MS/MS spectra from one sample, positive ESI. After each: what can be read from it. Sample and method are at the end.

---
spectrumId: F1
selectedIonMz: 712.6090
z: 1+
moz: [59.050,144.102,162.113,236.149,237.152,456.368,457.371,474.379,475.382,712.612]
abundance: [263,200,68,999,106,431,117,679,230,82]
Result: Level 3: DGTS 32:0 | C42H81NO7 | [M+H]+. Only the total of carbons and double bonds is known. Retention time: 3210 s.
Annotated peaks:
59.050 = C3H7O+
144.102 = C7H14NO2+
162.113 = C7H16NO3+
712.612 = C42H82NO7+ (precursor)

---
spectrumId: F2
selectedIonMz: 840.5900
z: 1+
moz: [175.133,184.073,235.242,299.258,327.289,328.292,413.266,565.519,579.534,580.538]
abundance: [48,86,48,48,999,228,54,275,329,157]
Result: Level 3: SQDG 17:0_17:0 | C43H82O12S | [M+NH4]+. The spectrum gives chain length, not branching or attachment site. Retention time: 3181 s.

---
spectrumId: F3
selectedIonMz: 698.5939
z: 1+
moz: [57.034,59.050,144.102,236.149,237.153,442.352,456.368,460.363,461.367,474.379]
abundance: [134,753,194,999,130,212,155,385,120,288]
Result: Level 3: DGTS 31:0 | C41H79NO7 | [M+H]+. Retention time: 3252 s.
Annotated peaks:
57.034 = C3H5O+
59.050 = C3H7O+
144.102 = C7H14NO2+

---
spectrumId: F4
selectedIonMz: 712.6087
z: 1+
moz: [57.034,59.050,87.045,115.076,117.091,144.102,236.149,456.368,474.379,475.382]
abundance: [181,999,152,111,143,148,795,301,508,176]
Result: Lipid: DGTS 32:0 (C42H81NO7, [M+H]+). Only the total of carbons and double bonds is known. Retention time: 3242 s.
Annotated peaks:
57.034 = C3H5O+
59.050 = C3H7O+
87.045 = C4H7O2+
115.076 = C6H11O2+
117.091 = C6H13O2+
144.102 = C7H14NO2+

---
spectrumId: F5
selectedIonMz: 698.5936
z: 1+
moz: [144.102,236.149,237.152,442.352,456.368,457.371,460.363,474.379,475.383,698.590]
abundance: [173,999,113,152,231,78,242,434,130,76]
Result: [M+H]+ of DGTS 31:0, C41H79NO7 (rule-based lipid annotation). Sum composition; the individual chains are not resolved. Retention time: 3209 s.
Annotated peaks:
144.102 = C7H14NO2+
698.590 = C41H80NO7+ (precursor)

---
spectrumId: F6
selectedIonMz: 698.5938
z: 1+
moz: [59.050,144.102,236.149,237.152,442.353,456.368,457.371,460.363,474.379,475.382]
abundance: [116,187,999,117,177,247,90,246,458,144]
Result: DGTS 31:0, C41H79NO7, [M+H]+; DGTS or DGTA betaine lipid by its class-specific fragments. Sum composition; the individual chains are not resolved. Retention time: 3199 s.
Annotated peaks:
59.050 = C3H7O+
144.102 = C7H14NO2+

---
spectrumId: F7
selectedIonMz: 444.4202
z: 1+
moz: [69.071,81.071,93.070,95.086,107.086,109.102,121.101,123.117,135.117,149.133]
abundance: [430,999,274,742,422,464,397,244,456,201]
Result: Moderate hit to 3-Epilupeol, C=C(C)C1CCC2(C)CCC3(C)C(CCC4C5(C)CCC(O)C(C)(C)C5CCC43C)C12; C30H50O as [M+NH4]+. The formula is firmer than the structure. Compound class: Lipids and lipid-like molecules / Prenol lipids. Retention time: 3214 s.
Annotated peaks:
69.071 = C5H9+
81.071 = C6H9+
93.070 = C7H9+
95.086 = C7H11+
107.086 = C8H11+
109.102 = C8H13+
121.101 = C9H13+
123.117 = C9H15+
135.117 = C10H15+
149.133 = C11H17+

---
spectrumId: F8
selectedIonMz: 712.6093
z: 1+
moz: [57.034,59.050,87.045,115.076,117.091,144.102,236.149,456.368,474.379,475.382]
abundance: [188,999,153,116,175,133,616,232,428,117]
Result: DGTS 32:0, C42H81NO7, [M+H]+; DGTS or DGTA betaine lipid by its class-specific fragments. Retention time: 3231 s.
Annotated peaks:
57.034 = C3H5O+
59.050 = C3H7O+
87.045 = C4H7O2+
115.076 = C6H11O2+
117.091 = C6H13O2+
144.102 = C7H14NO2+

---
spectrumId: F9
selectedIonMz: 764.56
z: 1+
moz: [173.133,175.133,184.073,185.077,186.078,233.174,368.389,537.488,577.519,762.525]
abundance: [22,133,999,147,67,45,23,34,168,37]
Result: ether phosphatidylcholine; PC O-36:6; C44H78NO7P; [M+H]+. Only the total of carbons and double bonds is known. Retention time: 3274 s.
Annotated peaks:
184.073 = C5H15NO4P+
577.519 = C37H69O4+

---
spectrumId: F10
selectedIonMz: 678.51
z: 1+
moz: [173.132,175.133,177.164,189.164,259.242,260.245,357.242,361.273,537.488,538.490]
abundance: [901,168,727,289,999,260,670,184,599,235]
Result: Fragments are those of a phosphatidylethanolamine. Mass fits PE 31:0, C36H72NO8P, as [M+H]+. Only the total of carbons and double bonds is known. Retention time: 3269 s.
Annotated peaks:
173.132 = C13H17+
177.164 = C13H21+
189.164 = C14H21+
357.242 = C16H38O6P+

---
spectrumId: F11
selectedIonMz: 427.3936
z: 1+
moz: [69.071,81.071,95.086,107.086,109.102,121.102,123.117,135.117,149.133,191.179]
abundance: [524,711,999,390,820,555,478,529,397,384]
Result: [M+H]+ of C30H50O. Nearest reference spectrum lanosterol, CC(C)=CCCC(C)C1CCC2(C)C3=C(CCC12C)C1(C)CCC(O)C(C)(C)C1CC3; the fit is partial, so an isomer is as likely. Compound class: Prenol lipids. Retention time: 3214 s.
Annotated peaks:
69.071 = C5H9+
81.071 = C6H9+
95.086 = C7H11+
107.086 = C8H11+
109.102 = C8H13+
121.102 = C9H13+
123.117 = C9H15+
135.117 = C10H15+
149.133 = C11H17+
191.179 = C14H23+

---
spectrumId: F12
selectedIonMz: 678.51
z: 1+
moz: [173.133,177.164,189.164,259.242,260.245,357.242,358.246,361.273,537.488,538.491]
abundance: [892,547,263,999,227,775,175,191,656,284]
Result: Formula only (level 4): ion C36H73NO8P+; adduct uncertain. Retention time: 3258 s.
Annotated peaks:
173.133 = C13H17+
177.164 = C13H21+
189.164 = C14H21+
357.242 = C16H38O6P+

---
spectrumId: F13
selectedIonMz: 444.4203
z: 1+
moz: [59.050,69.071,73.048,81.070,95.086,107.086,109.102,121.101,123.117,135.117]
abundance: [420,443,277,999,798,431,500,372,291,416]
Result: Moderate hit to 3-Epilupeol, C=C(C)C1CCC2(C)CCC3(C)C(CCC4C5(C)CCC(O)C(C)(C)C5CCC43C)C12; C30H50O as [M+NH4]+. The formula is firmer than the structure. Compound class: Lipids and lipid-like molecules / Prenol lipids. Retention time: 3224 s.
Annotated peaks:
59.050 = C3H7O+
69.071 = C5H9+
81.070 = C6H9+
95.086 = C7H11+
107.086 = C8H11+
109.102 = C8H13+
121.101 = C9H13+
123.117 = C9H15+
135.117 = C10H15+

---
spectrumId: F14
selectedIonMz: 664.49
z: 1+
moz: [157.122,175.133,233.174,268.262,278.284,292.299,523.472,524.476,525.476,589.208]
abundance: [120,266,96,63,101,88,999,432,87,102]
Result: PE 30:0, C35H70NO8P, [M+H]+; phosphatidylethanolamine by its class-specific fragments. Sum composition; the individual chains are not resolved. Retention time: 3168 s.
Annotated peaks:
157.122 = C9H17O2+

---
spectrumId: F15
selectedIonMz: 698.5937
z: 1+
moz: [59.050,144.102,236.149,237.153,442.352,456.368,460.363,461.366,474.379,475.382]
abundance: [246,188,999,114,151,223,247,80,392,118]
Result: Lipid: DGTS 31:0 (C41H79NO7, [M+H]+). Sum composition; the individual chains are not resolved. Retention time: 3188 s.
Annotated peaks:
59.050 = C3H7O+
144.102 = C7H14NO2+

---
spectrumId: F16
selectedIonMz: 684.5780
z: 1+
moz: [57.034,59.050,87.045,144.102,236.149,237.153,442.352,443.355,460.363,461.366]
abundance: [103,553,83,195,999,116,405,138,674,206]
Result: DGTS 30:0, C40H77NO7, [M+H]+; DGTS or DGTA betaine lipid by its class-specific fragments. Sum composition; the individual chains are not resolved. Retention time: 3220 s.
Annotated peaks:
57.034 = C3H5O+
59.050 = C3H7O+
87.045 = C4H7O2+
144.102 = C7H14NO2+

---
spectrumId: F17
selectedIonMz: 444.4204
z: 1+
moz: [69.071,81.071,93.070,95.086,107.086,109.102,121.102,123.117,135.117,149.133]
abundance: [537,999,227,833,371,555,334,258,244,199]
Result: Formula C30H50O, ion [M+NH4]+. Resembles 3-Epilupeol (C=C(C)C1CCC2(C)CCC3(C)C(CCC4C5(C)CCC(O)C(C)(C)C5CCC43C)C12) but not peak for peak; possibly an isomer. Compound class: Prenol lipids. Retention time: 3267 s.
Annotated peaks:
69.071 = C5H9+
81.071 = C6H9+
93.070 = C7H9+
95.086 = C7H11+
107.086 = C8H11+
109.102 = C8H13+
121.102 = C9H13+
123.117 = C9H15+
135.117 = C10H15+
149.133 = C11H17+

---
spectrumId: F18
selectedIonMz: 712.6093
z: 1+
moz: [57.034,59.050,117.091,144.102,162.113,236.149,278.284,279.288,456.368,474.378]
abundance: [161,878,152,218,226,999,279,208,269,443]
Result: [M+H]+ of DGTS 32:0, C42H81NO7 (rule-based lipid annotation). Retention time: 3274 s.
Annotated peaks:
57.034 = C3H5O+
59.050 = C3H7O+
117.091 = C6H13O2+
144.102 = C7H14NO2+
162.113 = C7H16NO3+

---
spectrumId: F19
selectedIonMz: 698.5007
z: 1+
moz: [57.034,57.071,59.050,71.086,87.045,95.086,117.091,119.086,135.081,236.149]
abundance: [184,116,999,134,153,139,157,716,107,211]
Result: DGTS or DGTA betaine lipid; DGTS 32:7; C42H67NO7; [M+H]+. Sum composition; the individual chains are not resolved. Retention time: 3163 s.
Annotated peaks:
57.034 = C3H5O+
57.071 = C4H9+
59.050 = C3H7O+
71.086 = C5H11+
87.045 = C4H7O2+
95.086 = C7H11+
117.091 = C6H13O2+
119.086 = C9H11+
135.081 = C9H11O+

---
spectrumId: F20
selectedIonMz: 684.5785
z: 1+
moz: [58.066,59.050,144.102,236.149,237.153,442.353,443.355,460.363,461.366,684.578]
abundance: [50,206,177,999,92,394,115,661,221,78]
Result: DGTS or DGTA betaine lipid; DGTS 30:0; C40H77NO7; [M+H]+. Sum composition; the individual chains are not resolved. Retention time: 3199 s.
Annotated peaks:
58.066 = C3H8N+
59.050 = C3H7O+
144.102 = C7H14NO2+
236.149 = C10H22NO5+
684.578 = C40H78NO7+ (precursor)

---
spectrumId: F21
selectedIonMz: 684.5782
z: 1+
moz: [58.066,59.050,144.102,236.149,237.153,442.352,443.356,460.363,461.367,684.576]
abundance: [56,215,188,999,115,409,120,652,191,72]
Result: Level 3: DGTS 30:0 | C40H77NO7 | [M+H]+. Retention time: 3210 s.
Annotated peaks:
58.066 = C3H8N+
59.050 = C3H7O+
144.102 = C7H14NO2+
684.576 = C40H78NO7+ (precursor)

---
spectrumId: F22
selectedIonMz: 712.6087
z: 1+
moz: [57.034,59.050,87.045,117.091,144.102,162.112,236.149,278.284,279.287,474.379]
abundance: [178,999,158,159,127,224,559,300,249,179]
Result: Lipid: DGTS 32:0 (C42H81NO7, [M+H]+). Retention time: 3263 s.
Annotated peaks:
57.034 = C3H5O+
59.050 = C3H7O+
87.045 = C4H7O2+
117.091 = C6H13O2+
144.102 = C7H14NO2+
162.112 = C7H16NO3+

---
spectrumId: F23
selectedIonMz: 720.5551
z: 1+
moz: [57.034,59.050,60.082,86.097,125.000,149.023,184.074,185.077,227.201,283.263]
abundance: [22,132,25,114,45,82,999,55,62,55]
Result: PC 31:0, C39H78NO8P, [M+H]+; phosphatidylcholine by its class-specific fragments. Only the total of carbons and double bonds is known. Retention time: 3232 s.
Annotated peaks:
59.050 = C3H7O+
86.097 = C5H12N+
125.000 = C2H6O4P+
184.074 = C5H15NO4P+
227.201 = C14H27O2+

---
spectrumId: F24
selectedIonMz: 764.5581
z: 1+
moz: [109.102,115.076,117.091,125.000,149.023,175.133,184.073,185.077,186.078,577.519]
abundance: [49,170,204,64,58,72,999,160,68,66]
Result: Lipid: PC O-36:6 (C44H78NO7P, [M+H]+). Retention time: 3263 s.
Annotated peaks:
109.102 = C8H13+
115.076 = C6H11O2+
117.091 = C6H13O2+
125.000 = C2H6O4P+
184.073 = C5H15NO4P+
577.519 = C37H69O4+

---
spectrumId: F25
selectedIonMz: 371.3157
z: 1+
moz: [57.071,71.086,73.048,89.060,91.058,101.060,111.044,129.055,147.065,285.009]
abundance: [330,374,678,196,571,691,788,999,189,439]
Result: Tentative: Di(2-ethylhexyl) adipate (C22H42O4, [M+H]+), C(CCCC(=O)OCC(CC)CCCC)C(=O)OCC(CC)CCCC, or a close isomer. (Lipids and lipid-like molecules / Fatty Acyls). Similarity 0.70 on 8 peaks. Retention time: 3222 s.
Annotated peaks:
57.071 = C4H9+
71.086 = C5H11+
101.060 = C5H9O2+
111.044 = C6H7O2+
129.055 = C6H9O3+
147.065 = C6H11O4+

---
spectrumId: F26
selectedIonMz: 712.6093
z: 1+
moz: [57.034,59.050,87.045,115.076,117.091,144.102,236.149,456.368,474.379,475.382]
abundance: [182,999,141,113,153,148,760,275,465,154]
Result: DGTS or DGTA betaine lipid; DGTS 32:0; C42H81NO7; [M+H]+. Retention time: 3252 s.
Annotated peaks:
57.034 = C3H5O+
59.050 = C3H7O+
87.045 = C4H7O2+
115.076 = C6H11O2+
117.091 = C6H13O2+
144.102 = C7H14NO2+

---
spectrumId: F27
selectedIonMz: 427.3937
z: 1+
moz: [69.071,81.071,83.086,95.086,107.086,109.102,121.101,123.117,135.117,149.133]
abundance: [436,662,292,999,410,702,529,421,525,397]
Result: Level 3: C30H50O | [M+H]+ | lanosterol or isomer | CC(C)=CCCC(C)C1CCC2(C)C3=C(CCC12C)C1(C)CCC(O)C(C)(C)C1CC3. Compound class: Prenol lipids. Retention time: 3225 s.
Annotated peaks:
69.071 = C5H9+
81.071 = C6H9+
95.086 = C7H11+
107.086 = C8H11+
109.102 = C8H13+
121.101 = C9H13+
123.117 = C9H15+
135.117 = C10H15+
149.133 = C11H17+

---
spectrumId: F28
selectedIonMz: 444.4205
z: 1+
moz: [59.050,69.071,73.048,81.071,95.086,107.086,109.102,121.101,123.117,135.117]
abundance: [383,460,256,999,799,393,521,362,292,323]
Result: Tentative: 3-Epilupeol (C30H50O, [M+NH4]+), C=C(C)C1CCC2(C)CCC3(C)C(CCC4C5(C)CCC(O)C(C)(C)C5CCC43C)C12, or a close isomer. Class: Lipids and lipid-like molecules > Prenol lipids. Retention time: 3246 s.
Annotated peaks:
59.050 = C3H7O+
69.071 = C5H9+
81.071 = C6H9+
95.086 = C7H11+
107.086 = C8H11+
109.102 = C8H13+
121.101 = C9H13+
123.117 = C9H15+
135.117 = C10H15+

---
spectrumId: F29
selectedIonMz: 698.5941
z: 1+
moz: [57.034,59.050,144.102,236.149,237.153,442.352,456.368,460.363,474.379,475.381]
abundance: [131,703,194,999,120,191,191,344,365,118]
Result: DGTS or DGTA betaine lipid; DGTS 31:0; C41H79NO7; [M+H]+. Retention time: 3231 s.
Annotated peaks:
57.034 = C3H5O+
59.050 = C3H7O+
144.102 = C7H14NO2+

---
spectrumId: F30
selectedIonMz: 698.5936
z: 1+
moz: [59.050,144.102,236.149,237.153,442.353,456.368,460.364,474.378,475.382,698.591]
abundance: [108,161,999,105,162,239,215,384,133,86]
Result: Level 3: DGTS 31:0 | C41H79NO7 | [M+H]+. Retention time: 3220 s.
Annotated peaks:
59.050 = C3H7O+
144.102 = C7H14NO2+
460.364 = C25H50NO6+
698.591 = C41H80NO7+ (precursor)

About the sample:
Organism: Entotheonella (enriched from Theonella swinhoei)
Acquired on: Q Exactive
Preparation in this study: Whole sponge extracts and extracts of Entotheonella-enriched cell fractions from differential centrifugation; UPLC-MS/MS or nanoLC-MS/MS on a Q Exactive.
Dataset: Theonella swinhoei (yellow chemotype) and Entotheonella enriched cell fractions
